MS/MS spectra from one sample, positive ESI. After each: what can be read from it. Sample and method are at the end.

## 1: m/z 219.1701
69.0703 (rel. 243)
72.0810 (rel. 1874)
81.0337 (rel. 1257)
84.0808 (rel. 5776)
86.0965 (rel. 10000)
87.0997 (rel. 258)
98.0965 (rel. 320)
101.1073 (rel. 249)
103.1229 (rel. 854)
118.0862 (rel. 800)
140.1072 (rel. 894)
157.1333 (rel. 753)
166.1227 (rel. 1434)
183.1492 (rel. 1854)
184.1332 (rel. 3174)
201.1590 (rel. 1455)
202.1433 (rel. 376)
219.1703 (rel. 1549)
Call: Fragments: 184.1332 C10H18NO2+, 86.0965 C5H12N+, 84.0808 C5H10N+. The ion is C10H23N2O3+. Elutes at 0.2 min.

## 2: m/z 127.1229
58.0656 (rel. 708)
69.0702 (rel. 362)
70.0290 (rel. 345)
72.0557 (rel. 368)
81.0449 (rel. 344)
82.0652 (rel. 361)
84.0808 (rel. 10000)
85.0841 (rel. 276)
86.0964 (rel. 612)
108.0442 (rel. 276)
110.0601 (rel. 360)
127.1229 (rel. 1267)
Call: Peaks explained: 86.0964 C5H12N+, 84.0808 C5H10N+, 58.0656 C3H8N+. The ion is C7H15N2+. Elutes at 0.2 min.

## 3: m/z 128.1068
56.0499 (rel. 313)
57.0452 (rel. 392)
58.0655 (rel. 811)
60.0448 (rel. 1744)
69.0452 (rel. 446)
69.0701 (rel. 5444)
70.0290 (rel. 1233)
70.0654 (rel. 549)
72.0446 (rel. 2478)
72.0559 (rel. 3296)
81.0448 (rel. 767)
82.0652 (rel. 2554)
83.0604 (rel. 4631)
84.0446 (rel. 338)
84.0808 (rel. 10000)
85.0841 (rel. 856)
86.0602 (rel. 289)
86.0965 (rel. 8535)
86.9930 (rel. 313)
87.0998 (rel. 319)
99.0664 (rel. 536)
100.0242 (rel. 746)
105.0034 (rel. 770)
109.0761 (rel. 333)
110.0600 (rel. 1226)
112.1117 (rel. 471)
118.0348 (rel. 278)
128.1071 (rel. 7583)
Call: Fragment formulas: 86.0965 C5H12N+, 84.0808 C5H10N+, 69.0701 C5H9+. The ion is C7H14NO+. Elutes at 0.3 min.

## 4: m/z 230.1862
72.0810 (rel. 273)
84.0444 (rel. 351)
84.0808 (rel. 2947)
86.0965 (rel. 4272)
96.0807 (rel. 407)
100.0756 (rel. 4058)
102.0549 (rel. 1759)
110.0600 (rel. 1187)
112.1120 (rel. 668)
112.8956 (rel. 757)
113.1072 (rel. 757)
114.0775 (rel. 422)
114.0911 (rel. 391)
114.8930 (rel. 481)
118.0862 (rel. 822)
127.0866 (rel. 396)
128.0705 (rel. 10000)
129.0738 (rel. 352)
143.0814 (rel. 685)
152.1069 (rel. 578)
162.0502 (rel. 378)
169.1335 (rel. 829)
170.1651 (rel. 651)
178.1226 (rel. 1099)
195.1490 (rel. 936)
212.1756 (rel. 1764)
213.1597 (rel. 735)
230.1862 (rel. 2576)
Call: Main product ions: 212.1756 C11H22N3O+, 128.0705 C6H10NO2+, 102.0549 C4H8NO2+, 100.0756 C5H10NO+, 86.0965 C5H12N+, 84.0808 C5H10N+. The ion is C11H24N3O2+. Elutes at 0.3 min.

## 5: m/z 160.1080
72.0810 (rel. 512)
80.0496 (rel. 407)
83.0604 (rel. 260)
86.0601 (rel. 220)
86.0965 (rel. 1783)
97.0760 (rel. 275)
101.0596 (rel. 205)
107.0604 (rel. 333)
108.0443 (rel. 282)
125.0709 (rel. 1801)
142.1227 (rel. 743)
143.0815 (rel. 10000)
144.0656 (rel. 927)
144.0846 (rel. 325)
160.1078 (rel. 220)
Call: Fragment formulas: 143.0815 C6H11N2O2+, 125.0709 C6H9N2O+, 86.0965 C5H12N+. Ion C6H14N3O2+, likely [M+H]+ of C6H13N3O2; structure open. Elutes at 0.3 min.

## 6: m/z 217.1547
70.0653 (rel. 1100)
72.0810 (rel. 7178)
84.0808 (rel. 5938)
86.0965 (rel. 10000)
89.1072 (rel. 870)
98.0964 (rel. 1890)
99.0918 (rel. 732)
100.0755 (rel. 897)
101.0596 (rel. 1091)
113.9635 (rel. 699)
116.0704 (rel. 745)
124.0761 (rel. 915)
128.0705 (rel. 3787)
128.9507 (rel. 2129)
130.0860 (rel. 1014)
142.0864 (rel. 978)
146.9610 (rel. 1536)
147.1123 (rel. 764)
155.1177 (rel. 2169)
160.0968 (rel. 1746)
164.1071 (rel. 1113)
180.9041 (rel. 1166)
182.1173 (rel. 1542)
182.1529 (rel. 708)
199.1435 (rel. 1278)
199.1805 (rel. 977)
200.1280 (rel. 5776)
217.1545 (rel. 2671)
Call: Main product ions: 86.0965 C5H12N+, 72.0810 C4H10N+. Ion C10H21N2O3+, likely [M+H]+ of C10H20N2O3; structure open. Elutes at 0.3 min.

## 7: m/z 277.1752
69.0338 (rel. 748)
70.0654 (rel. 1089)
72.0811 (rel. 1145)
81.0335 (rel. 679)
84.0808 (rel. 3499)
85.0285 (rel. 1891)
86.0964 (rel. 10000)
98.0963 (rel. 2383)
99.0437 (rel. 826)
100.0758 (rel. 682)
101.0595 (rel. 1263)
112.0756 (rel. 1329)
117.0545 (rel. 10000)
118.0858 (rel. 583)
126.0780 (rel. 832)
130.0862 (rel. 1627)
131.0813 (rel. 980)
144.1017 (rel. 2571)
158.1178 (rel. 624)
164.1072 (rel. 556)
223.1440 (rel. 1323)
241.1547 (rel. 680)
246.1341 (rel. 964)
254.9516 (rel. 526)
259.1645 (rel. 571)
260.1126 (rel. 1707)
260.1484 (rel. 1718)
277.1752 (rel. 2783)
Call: Main product ions: 117.0545 C5H9O3+, 86.0964 C5H12N+, 84.0808 C5H10N+. Ion C12H25N2O5+, likely [M+H]+ of C12H24N2O5; structure open. Elutes at 0.3 min.

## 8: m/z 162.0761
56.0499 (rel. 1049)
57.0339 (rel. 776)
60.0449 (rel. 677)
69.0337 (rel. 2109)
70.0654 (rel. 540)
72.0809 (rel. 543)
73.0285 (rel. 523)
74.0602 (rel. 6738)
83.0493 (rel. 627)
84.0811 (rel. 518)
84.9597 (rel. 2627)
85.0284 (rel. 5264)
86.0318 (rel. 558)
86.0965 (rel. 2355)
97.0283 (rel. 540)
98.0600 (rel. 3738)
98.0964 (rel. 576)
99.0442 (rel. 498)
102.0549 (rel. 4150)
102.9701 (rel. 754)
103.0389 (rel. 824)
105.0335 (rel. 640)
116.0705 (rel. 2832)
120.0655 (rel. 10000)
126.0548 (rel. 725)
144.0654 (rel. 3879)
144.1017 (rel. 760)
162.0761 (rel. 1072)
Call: Peaks explained: 120.0655 C4H10NO3+, 85.0284 C4H5O2+, 74.0602 C3H8NO+. Ion C6H12NO4+, likely [M+H]+ of C6H11NO4; structure open. Elutes at 0.3 min.
Candidates for C6H11NO4 [M+H]+, with the chance of each: N-acetyl-threonine, CC(=O)NC(C(=O)O)C(C)O 0.15; none of these 0.85

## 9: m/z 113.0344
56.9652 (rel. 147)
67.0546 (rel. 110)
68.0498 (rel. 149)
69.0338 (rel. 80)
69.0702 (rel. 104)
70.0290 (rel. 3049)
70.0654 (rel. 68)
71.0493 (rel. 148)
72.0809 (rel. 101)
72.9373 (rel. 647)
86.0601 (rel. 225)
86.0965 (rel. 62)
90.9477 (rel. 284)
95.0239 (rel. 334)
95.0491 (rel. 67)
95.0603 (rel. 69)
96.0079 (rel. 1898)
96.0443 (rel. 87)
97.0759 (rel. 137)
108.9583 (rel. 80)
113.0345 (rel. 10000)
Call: Main product ions: 96.0079 C4H2NO2+, 95.0239 C4H3N2O+, 70.0290 C3H4NO+. Level 2: Uracil | C4H4N2O2 | [M+H]+ | [nH]1ccc(=O)[nH]c1=O. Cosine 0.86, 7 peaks. Elutes at 0.3 min.

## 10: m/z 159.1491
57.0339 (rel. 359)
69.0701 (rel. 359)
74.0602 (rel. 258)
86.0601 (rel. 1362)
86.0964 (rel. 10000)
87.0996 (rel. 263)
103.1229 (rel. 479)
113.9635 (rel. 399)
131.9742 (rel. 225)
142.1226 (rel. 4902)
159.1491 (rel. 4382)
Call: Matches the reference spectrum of C3:0 Cadaverine. Formula C8H18N2O, ion [M+H]+, structure CCC(=O)NCCCCCN. Regioisomers cannot be ruled out by MS2. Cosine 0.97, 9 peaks. Elutes at 0.4 min.

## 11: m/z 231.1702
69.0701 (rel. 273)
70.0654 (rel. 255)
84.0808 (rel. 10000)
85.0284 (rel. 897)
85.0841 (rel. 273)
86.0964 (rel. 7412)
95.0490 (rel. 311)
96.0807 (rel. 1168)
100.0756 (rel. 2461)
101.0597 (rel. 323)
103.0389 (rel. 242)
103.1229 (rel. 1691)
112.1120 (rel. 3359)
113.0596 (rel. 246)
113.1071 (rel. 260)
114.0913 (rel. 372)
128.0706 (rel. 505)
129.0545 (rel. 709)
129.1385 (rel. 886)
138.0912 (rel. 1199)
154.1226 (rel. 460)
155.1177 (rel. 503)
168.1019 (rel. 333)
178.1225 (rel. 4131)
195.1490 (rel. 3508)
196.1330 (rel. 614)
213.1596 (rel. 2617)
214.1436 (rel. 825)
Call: Main product ions: 213.1596 C11H21N2O2+, 195.1490 C11H19N2O+, 178.1225 C11H16NO+, 112.1120 C7H14N+, 86.0964 C5H12N+, 84.0808 C5H10N+. Ion C11H23N2O3+, likely [M+H]+ of C11H22N2O3; structure open. Elutes at 0.4 min.
Candidates for C11H22N2O3 [M+H]+, with the chance of each: CC(=O)CC(O)CC(=O)NCCCCCN (in silico) 0.05; NCCCCCNC(=O)CCCCC(=O)O (in silico) 0.05; none of these 0.90

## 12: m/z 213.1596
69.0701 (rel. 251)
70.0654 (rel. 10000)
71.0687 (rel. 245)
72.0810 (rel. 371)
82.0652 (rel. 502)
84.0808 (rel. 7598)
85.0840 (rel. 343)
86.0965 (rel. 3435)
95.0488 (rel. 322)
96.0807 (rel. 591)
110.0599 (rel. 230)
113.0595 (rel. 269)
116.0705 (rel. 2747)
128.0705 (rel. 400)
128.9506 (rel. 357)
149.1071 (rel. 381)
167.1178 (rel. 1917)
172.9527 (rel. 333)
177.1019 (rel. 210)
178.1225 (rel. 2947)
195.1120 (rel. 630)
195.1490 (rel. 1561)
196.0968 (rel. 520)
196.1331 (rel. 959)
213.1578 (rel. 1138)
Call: Fragment formulas: 178.1225 C11H16NO+, 167.1178 C9H15N2O+, 116.0705 C5H10NO2+, 86.0965 C5H12N+, 84.0808 C5H10N+, 70.0654 C4H8N+. The ion is C11H21N2O2+. Elutes at 0.4 min.

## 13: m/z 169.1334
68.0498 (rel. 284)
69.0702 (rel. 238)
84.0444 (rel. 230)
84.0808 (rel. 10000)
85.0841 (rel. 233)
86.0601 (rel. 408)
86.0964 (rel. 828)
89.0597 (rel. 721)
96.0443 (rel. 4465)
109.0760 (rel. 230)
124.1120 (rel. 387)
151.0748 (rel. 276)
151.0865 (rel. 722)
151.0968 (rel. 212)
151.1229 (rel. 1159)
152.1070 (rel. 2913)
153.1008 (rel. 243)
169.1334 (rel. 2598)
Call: Fragments: 152.1070 C9H14NO+, 96.0443 C5H6NO+, 84.0808 C5H10N+. The ion is C9H17N2O+. Elutes at 0.4 min.

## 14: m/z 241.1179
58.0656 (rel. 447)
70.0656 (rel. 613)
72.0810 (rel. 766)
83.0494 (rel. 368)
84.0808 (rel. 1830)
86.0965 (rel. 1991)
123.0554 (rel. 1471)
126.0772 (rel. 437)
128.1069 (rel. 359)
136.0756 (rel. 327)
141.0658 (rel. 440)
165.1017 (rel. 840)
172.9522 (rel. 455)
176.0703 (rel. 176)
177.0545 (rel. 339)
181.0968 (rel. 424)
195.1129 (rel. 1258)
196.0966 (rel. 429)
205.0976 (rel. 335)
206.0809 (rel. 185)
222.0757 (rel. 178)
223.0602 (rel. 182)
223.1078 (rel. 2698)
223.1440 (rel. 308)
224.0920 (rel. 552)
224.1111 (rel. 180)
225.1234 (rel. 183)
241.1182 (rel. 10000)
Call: Peaks explained: 223.1078 C11H15N2O3+, 195.1129 C10H15N2O2+, 165.1017 C9H13N2O+, 123.0554 C6H7N2O+, 86.0965 C5H12N+, 84.0808 C5H10N+. The ion is C11H17N2O4+. Elutes at 0.4 min.

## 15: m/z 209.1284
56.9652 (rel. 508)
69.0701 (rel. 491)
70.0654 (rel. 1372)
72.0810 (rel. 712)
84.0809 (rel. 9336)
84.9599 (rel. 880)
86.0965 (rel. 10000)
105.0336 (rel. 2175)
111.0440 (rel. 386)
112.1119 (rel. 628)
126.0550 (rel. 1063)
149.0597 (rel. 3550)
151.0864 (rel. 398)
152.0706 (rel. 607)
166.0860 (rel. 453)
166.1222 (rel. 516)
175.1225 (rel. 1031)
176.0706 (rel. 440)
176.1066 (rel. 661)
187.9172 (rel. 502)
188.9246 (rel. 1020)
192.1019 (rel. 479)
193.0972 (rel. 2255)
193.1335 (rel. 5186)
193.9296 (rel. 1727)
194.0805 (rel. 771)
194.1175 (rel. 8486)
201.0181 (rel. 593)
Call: Main product ions: 193.0972 C10H13N2O2+, 149.0597 C9H9O2+, 86.0965 C5H12N+, 84.0809 C5H10N+. Tentative composition C11H17N2O2+. Elutes at 0.4 min.

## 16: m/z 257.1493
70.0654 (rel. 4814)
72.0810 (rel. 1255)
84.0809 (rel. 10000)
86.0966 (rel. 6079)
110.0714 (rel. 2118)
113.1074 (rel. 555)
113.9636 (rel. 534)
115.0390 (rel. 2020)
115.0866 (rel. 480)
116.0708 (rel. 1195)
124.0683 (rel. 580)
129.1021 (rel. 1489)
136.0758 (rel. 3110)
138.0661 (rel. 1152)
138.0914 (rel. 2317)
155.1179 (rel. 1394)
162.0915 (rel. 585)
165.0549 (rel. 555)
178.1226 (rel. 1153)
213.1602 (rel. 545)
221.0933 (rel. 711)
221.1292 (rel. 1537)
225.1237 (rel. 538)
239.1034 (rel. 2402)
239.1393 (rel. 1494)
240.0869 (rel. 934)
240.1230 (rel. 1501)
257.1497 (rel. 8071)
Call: Main product ions: 86.0966 C5H12N+, 84.0809 C5H10N+. Ion C12H21N2O4+, likely [M+H]+ of C12H20N2O4; structure open. Elutes at 0.4 min.

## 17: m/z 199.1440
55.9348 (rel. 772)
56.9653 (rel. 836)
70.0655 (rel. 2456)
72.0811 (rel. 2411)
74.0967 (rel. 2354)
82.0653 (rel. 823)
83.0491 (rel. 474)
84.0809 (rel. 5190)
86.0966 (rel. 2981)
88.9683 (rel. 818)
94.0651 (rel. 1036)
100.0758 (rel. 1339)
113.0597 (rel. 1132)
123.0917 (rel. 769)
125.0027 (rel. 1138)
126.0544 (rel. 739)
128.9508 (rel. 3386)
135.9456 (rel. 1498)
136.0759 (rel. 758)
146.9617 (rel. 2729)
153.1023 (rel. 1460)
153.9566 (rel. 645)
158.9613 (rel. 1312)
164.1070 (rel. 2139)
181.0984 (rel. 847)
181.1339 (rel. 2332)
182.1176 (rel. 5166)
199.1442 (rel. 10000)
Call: Assigned ions: 182.1176 C10H16NO2+, 86.0966 C5H12N+, 84.0809 C5H10N+. The ion is C10H19N2O2+. Elutes at 0.4 min.

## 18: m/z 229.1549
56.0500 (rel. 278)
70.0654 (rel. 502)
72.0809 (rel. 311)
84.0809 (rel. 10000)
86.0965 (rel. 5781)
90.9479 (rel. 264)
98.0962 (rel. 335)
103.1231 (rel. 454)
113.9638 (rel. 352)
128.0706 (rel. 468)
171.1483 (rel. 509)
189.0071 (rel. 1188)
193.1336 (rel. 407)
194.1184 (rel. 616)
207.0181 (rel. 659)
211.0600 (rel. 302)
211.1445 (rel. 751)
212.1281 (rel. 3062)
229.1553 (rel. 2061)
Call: The ion is C11H21N2O3+. Elutes at 0.4 min.

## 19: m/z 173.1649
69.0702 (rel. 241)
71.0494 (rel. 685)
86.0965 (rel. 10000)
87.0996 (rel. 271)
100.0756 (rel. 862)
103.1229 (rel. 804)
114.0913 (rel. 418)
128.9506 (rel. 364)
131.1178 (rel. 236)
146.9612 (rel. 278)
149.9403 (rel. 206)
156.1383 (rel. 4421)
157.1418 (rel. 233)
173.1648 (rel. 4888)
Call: Fragment formulas: 156.1383 C9H18NO+, 86.0965 C5H12N+. Ion C9H21N2O+, likely [M+H]+ of C9H20N2O; structure open. Elutes at 0.4 min.
Candidates for C9H20N2O [M+H]+, with the chance of each: N-(5-aminopentyl)butanamide, CCCC(=O)NCCCCCN (in silico) 0.11; N-(5-aminopentyl)-2-methylpropanamide, CC(C)C(=O)NCCCCCN 0.05; none of these 0.84

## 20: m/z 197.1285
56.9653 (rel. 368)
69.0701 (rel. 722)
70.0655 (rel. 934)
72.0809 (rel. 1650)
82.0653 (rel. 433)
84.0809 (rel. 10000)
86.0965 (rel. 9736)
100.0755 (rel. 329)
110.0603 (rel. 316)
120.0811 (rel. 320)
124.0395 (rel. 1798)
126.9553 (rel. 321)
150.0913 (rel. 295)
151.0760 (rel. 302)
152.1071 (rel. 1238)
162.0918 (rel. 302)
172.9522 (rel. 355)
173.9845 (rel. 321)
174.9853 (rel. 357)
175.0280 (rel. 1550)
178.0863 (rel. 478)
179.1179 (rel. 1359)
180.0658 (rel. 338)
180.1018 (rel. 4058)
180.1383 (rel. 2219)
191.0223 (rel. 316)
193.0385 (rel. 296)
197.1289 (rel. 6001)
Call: Fragments: 86.0965 C5H12N+, 84.0809 C5H10N+. The ion is C10H17N2O2+. Elutes at 0.5 min.

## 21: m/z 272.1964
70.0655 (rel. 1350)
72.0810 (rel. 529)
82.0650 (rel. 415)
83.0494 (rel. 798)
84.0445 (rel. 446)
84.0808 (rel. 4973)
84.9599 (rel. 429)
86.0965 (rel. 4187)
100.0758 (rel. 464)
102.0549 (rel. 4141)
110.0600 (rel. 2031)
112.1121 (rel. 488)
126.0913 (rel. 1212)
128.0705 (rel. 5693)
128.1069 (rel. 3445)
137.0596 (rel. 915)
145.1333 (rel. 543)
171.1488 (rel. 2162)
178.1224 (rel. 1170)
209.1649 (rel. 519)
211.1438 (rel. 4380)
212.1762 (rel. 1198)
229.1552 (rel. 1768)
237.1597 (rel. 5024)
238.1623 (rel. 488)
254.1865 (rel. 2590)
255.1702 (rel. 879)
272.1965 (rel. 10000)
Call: Peaks explained: 237.1597 C13H21N2O2+, 211.1438 C11H19N2O2+, 128.0705 C6H10NO2+, 102.0549 C4H8NO2+, 86.0965 C5H12N+, 84.0808 C5H10N+. Ion C13H26N3O3+, likely [M+H]+ of C13H25N3O3; structure open. Elutes at 0.5 min.

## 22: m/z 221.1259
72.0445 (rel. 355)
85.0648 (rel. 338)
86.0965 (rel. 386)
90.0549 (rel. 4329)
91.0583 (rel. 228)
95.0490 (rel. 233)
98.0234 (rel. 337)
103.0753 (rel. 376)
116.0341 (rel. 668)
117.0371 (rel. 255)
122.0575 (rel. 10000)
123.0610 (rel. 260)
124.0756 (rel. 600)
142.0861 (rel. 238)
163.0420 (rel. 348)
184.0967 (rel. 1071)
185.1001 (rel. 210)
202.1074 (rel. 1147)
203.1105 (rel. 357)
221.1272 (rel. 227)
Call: The ion is C10H18N2NaO2+. Another ion of the same compound would help confirm this. Elutes at 0.5 min.

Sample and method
Source: Homo sapiens
Acquired on: Q Exactive
Preparation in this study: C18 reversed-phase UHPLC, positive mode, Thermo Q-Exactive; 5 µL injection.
This injection: time: 10:00; method: C18 reversed-phase, positive mode, Q Exactive
Project: SEED - - part 1 Jan 2018
